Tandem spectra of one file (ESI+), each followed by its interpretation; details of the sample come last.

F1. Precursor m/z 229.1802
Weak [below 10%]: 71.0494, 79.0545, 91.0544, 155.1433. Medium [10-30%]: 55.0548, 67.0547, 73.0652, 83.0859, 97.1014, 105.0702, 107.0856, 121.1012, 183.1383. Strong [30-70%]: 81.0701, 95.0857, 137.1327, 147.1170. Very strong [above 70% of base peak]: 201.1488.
C13H25O3+; most likely C13H24O3 as [M+H]+. No structure assigned. (p = 0.99). Eluted at 4.9 min.
Peak assignments: 201.1488 = C11H21O3+ (loss of C2H4); 183.1383 = C11H19O2+ (loss of C2H6O); 155.1433 = C10H19O+ (loss of C3H6O2); 147.1170 = C11H15+ (loss of C2H10O3); 137.1327 = C10H17+ (loss of C3H8O3); 121.1012 = C9H13+ (loss of C4H12O3); 107.0856 = C8H11+ (loss of C5H14O3); 105.0702 = C8H9+ (loss of C5H16O3); 97.1014 = C7H13+ (loss of C6H12O3); 95.0857 = C7H11+ (loss of C6H14O3); 91.0544 = C7H7+ (loss of C6H18O3); 83.0859 = C6H11+ (loss of C7H14O3); 81.0701 = C6H9+ (loss of C7H16O3); 79.0545 = C6H7+ (loss of C7H18O3); 73.0652 = C4H9O+ (loss of C9H16O2); 71.0494 = C4H7O+ (loss of C9H18O2); 67.0547 = C5H7+ (loss of C8H18O3); 55.0548 = C4H7+ (loss of C9H18O3)

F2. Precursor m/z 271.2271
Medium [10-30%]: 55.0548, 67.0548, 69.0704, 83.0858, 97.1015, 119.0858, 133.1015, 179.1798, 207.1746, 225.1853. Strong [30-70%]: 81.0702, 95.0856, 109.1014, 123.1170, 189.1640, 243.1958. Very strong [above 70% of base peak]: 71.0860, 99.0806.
C16H31O3+; most likely C16H30O3 as [M+H]+. No structure assigned. (p = 0.99). Eluted at 5.9 min.
Peak assignments: 243.1958 = C14H27O3+ (loss of C2H4); 225.1853 = C14H25O2+ (loss of C2H6O); 207.1746 = C14H23O+ (loss of C2H8O2); 189.1640 = C14H21+ (loss of C2H10O3); 179.1798 = C13H23+ (loss of C3H8O3); 133.1015 = C10H13+ (loss of C6H18O3); 123.1170 = C9H15+ (loss of C7H16O3); 119.0858 = C9H11+ (loss of C7H20O3); 109.1014 = C8H13+ (loss of C8H18O3); 99.0806 = C6H11O+ (loss of C10H20O2); 97.1015 = C7H13+ (loss of C9H18O3); 95.0856 = C7H11+ (loss of C9H20O3); 83.0858 = C6H11+ (loss of C10H20O3); 81.0702 = C6H9+ (loss of C10H22O3); 71.0860 = C5H11+; 69.0704 = C5H9+; 67.0548 = C5H7+; 55.0548 = C4H7+
Candidates for C16H30O3 [M+H]+, with the chance of each: ethyl 9-oxotetradecanoate, CCCCCC(=O)CCCCCCCC(=O)OCC: 0.49; not listed: 0.51

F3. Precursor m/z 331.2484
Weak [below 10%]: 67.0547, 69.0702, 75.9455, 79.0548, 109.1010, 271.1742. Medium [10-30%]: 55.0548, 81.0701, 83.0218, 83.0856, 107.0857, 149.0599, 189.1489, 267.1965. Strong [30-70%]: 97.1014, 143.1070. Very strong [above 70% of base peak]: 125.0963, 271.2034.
C18H35O5+; most likely C18H34O5 as [M+H]+. No structure assigned. Class: Fatty Acyls. (p = 0.93). Eluted at 5.1 min.
Peak assignments: 267.1965 = C16H27O3+ (loss of C2H8O2); 189.1489 = C10H21O3+ (loss of C8H14O2); 149.0599 = C9H9O2+ (loss of C9H26O3); 143.1070 = C8H15O2+ (loss of C10H20O3); 125.0963 = C8H13O+; 109.1010 = C8H13+; 107.0857 = C8H11+; 97.1014 = C7H13+; 83.0856 = C6H11+; 81.0701 = C6H9+; 79.0548 = C6H7+; 69.0702 = C5H9+; 67.0547 = C5H7+; 55.0548 = C4H7+
Candidates for C18H34O5 [M+H]+, with the chance of each: CCOC(=O)CCCCCCCOC(=O)CCCCCCCO (in silico): 0.09; O=C(O)CCCCCCCCCOC(=O)CCCCCCCO (in silico): 0.03; not listed: 0.88

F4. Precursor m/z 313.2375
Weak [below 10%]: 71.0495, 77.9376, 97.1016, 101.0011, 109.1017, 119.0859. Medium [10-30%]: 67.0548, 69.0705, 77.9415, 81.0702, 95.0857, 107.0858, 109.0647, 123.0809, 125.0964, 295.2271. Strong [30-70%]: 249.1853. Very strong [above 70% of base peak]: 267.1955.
Composition C18H33O4+; not identified further. (p = 0.98). Eluted at 5.5 min.
Peak assignments: 295.2271 = C18H31O3+ (loss of H2O); 267.1955 = C16H27O3+ (loss of C2H6O); 249.1853 = C16H25O2+ (loss of C2H8O2); 125.0964 = C8H13O+ (loss of C10H20O3); 123.0809 = C8H11O+ (loss of C10H22O3); 119.0859 = C9H11+ (loss of C9H22O4); 109.1017 = C8H13+; 109.0647 = C7H9O+; 107.0858 = C8H11+; 97.1016 = C7H13+; 95.0857 = C7H11+; 81.0702 = C6H9+; 71.0495 = C4H7O+; 69.0705 = C5H9+; 67.0548 = C5H7+

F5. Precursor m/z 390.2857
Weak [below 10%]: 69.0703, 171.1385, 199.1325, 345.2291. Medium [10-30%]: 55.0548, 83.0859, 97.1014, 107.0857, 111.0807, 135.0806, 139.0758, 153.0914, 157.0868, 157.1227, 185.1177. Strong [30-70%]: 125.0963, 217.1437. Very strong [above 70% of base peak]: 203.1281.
C20H40NO6+; most likely C20H36O6 as [M+NH4]+. No structure assigned. (p = 0.95). Eluted at 5.9 min.
Peak assignments: 217.1437 = C11H21O4+ (loss of C9H19NO2); 203.1281 = C10H19O4+ (loss of C10H21NO2); 199.1325 = C11H19O3+ (loss of C9H21NO3); 185.1177 = C10H17O3+; 171.1385 = C10H19O2+; 157.1227 = C9H17O2+; 157.0868 = C8H13O3+; 153.0914 = C9H13O2+; 139.0758 = C8H11O2+; 135.0806 = C9H11O+; 125.0963 = C8H13O+; 111.0807 = C7H11O+; 107.0857 = C8H11+; 97.1014 = C7H13+; 83.0859 = C6H11+; 69.0703 = C5H9+; 55.0548 = C4H7+

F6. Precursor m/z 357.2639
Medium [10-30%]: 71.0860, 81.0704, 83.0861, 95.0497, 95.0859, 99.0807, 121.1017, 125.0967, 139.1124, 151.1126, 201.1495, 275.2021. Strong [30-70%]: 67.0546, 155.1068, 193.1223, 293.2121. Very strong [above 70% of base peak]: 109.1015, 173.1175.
Composition C20H37O5+; not identified further. This ion alone may not settle the call. (p = 0.97). Eluted at 4.9 min.
Peak assignments: 293.2121 = C18H29O3+ (loss of C2H8O2); 201.1495 = C11H21O3+ (loss of C9H16O2); 193.1223 = C12H17O2+ (loss of C8H20O3); 173.1175 = C9H17O3+ (loss of C11H20O2); 155.1068 = C9H15O2+; 151.1126 = C10H15O+; 139.1124 = C9H15O+; 125.0967 = C8H13O+; 121.1017 = C9H13+; 109.1015 = C8H13+; 99.0807 = C6H11O+; 95.0859 = C7H11+; 95.0497 = C6H7O+; 83.0861 = C6H11+; 81.0704 = C6H9+; 71.0860 = C5H11+; 67.0546 = C5H7+

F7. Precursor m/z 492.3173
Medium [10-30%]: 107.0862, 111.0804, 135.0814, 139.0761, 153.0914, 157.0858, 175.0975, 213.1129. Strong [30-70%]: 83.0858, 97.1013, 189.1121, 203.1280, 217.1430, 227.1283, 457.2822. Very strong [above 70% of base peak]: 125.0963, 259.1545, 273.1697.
C24H46NO9+; most likely C24H42O9 as [M+NH4]+. No structure assigned. (p = 0.92). Eluted at 5.3 min.
Peak assignments: 273.1697 = C14H25O5+; 259.1545 = C13H23O5+; 227.1283 = C12H19O4+; 217.1430 = C11H21O4+; 213.1129 = C11H17O4+; 203.1280 = C10H19O4+; 189.1121 = C9H17O4+; 175.0975 = C8H15O4+; 157.0858 = C8H13O3+; 153.0914 = C9H13O2+; 139.0761 = C8H11O2+; 135.0814 = C9H11O+; 125.0963 = C8H13O+; 111.0804 = C7H11O+; 107.0862 = C8H11+; 97.1013 = C7H13+; 83.0858 = C6H11+

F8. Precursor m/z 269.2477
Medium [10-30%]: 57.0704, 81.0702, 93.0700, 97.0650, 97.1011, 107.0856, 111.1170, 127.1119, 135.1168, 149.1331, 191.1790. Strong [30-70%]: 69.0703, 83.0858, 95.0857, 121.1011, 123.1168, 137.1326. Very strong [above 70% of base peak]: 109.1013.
C17H33O2+; most likely C17H32O2 as [M+H]+. No structure assigned. (p = 0.85). Eluted at 5.6 min.
Peak assignments: 191.1790 = C14H23+ (loss of C3H10O2); 137.1326 = C10H17+ (loss of C7H16O2); 135.1168 = C10H15+ (loss of C7H18O2); 127.1119 = C8H15O+ (loss of C9H18O); 123.1168 = C9H15+ (loss of C8H18O2); 121.1011 = C9H13+ (loss of C8H20O2); 111.1170 = C8H15+ (loss of C9H18O2); 109.1013 = C8H13+ (loss of C9H20O2); 107.0856 = C8H11+ (loss of C9H22O2); 97.1011 = C7H13+ (loss of C10H20O2); 97.0650 = C6H9O+ (loss of C11H24O); 95.0857 = C7H11+ (loss of C10H22O2); 93.0700 = C7H9+ (loss of C10H24O2); 83.0858 = C6H11+ (loss of C11H22O2); 81.0702 = C6H9+ (loss of C11H24O2); 69.0703 = C5H9+; 57.0704 = C4H9+
Candidates for C17H32O2 [M+H]+, with the chance of each: CC(O)CC1C(C)(O)CCC2C(C)(C)CCCC21C: 0.16; not listed: 0.84

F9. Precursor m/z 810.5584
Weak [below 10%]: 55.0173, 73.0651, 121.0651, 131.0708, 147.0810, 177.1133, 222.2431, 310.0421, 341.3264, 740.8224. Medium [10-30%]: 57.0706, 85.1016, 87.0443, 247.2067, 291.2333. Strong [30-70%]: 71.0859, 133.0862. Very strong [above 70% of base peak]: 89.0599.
C41H80NO14+; most likely C41H76O14 as [M+NH4]+. No structure assigned. (p = 0.93). Eluted at 5.6 min.
Peak assignments: 247.2067 = C17H27O+; 177.1133 = C8H17O4+; 147.0810 = C10H11O+; 133.0862 = C6H13O3+; 131.0708 = C6H11O3+; 121.0651 = C8H9O+; 89.0599 = C4H9O2+; 87.0443 = C4H7O2+; 85.1016 = C6H13+; 73.0651 = C4H9O+; 71.0859 = C5H11+; 57.0706 = C4H9+
Candidates for C41H76O14 [M+NH4]+, with the chance of each: CCCCCCCCCc1ccc(OCCOCCOCCOCCOCCOCCOCCOCCOCCOCCOCCOCCOCCO)cc1: 0.46; CCCCCCC(C)(C)c1ccc(OCCOCCOCCOCCOCCOCCOCCOCCOCCOCCOCCOCCOCCO)cc1: 0.07; CCC(C)CCC(CC)c1ccc(OCCOCCOCCOCCOCCOCCOCCOCCOCCOCCOCCOCCOCCO)cc1: 0.05; CCCCCC(C)(CC)c1ccc(OCCOCCOCCOCCOCCOCCOCCOCCOCCOCCOCCOCCOCCO)cc1: 0.04; not listed: 0.38

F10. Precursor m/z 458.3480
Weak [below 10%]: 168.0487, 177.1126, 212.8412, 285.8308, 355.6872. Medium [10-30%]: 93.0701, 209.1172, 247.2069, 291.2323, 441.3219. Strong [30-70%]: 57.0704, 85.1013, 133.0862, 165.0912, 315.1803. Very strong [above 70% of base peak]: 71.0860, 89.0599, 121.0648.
Composition C25H48NO6+; not identified further. (p = 1.00). Eluted at 5.7 min.
Peak assignments: 441.3219 = C25H45O6+ (loss of NH3); 315.1803 = C16H27O6+ (loss of C9H21N); 247.2069 = C17H27O+; 209.1172 = C12H17O3+; 165.0912 = C10H13O2+; 121.0648 = C8H9O+; 93.0701 = C7H9+; 85.1013 = C6H13+; 71.0860 = C5H11+; 57.0704 = C4H9+

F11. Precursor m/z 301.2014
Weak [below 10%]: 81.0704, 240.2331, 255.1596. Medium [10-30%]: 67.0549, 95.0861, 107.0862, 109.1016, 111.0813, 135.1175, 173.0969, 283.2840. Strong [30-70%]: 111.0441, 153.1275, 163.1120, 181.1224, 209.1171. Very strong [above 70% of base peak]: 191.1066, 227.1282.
C16H29O5+; most likely C16H28O5 as [M+H]+. No structure assigned. (p = 0.92). Eluted at 5.0 min.
Peak assignments: 255.1596 = C14H23O4+ (loss of C2H6O); 227.1282 = C12H19O4+ (loss of C4H10O); 181.1224 = C11H17O2+ (loss of C5H12O3); 163.1120 = C11H15O+ (loss of C5H14O4); 153.1275 = C10H17O+ (loss of C6H12O4); 135.1175 = C10H15+ (loss of C6H14O5); 111.0813 = C7H11O+ (loss of C9H18O4); 111.0441 = C6H7O2+ (loss of C10H22O3); 109.1016 = C8H13+ (loss of C8H16O5); 107.0862 = C8H11+ (loss of C8H18O5); 95.0861 = C7H11+; 81.0704 = C6H9+; 67.0549 = C5H7+
Candidates for C16H28O5 [M+H]+, with the chance of each: diethyl 4-oxododecanedioate, CCOC(=O)CCCCCCCC(=O)CCC(=O)OCC: 0.47; not listed: 0.53

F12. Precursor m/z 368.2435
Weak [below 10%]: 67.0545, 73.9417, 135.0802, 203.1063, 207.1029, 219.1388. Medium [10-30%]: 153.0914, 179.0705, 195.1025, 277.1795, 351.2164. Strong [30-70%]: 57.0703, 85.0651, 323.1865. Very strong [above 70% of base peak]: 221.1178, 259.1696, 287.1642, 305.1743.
Composition C20H34NO5+; not identified further. (p = 0.99). Eluted at 5.7 min.
Peak assignments: 351.2164 = C20H31O5+ (loss of NH3); 323.1865 = C18H27O5+ (loss of C2H7N); 305.1743 = C18H25O4+ (loss of C2H9NO); 287.1642 = C18H23O3+ (loss of C2H11NO2); 277.1795 = C17H25O3+ (loss of C3H9NO2); 259.1696 = C17H23O2+ (loss of C3H11NO3); 221.1178 = C13H17O3+ (loss of C7H17NO2); 219.1388 = C14H19O2+ (loss of C6H15NO3); 195.1025 = C11H15O3+ (loss of C9H19NO2); 179.0705 = C10H11O3+ (loss of C10H23NO2); 153.0914 = C9H13O2+; 135.0802 = C9H11O+; 85.0651 = C5H9O+; 67.0545 = C5H7+; 57.0703 = C4H9+

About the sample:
Source: Homo sapiens
Acquired on: Q Exactive
Material: skin swab
Dataset: Pharm vs Control Skin study
Accession: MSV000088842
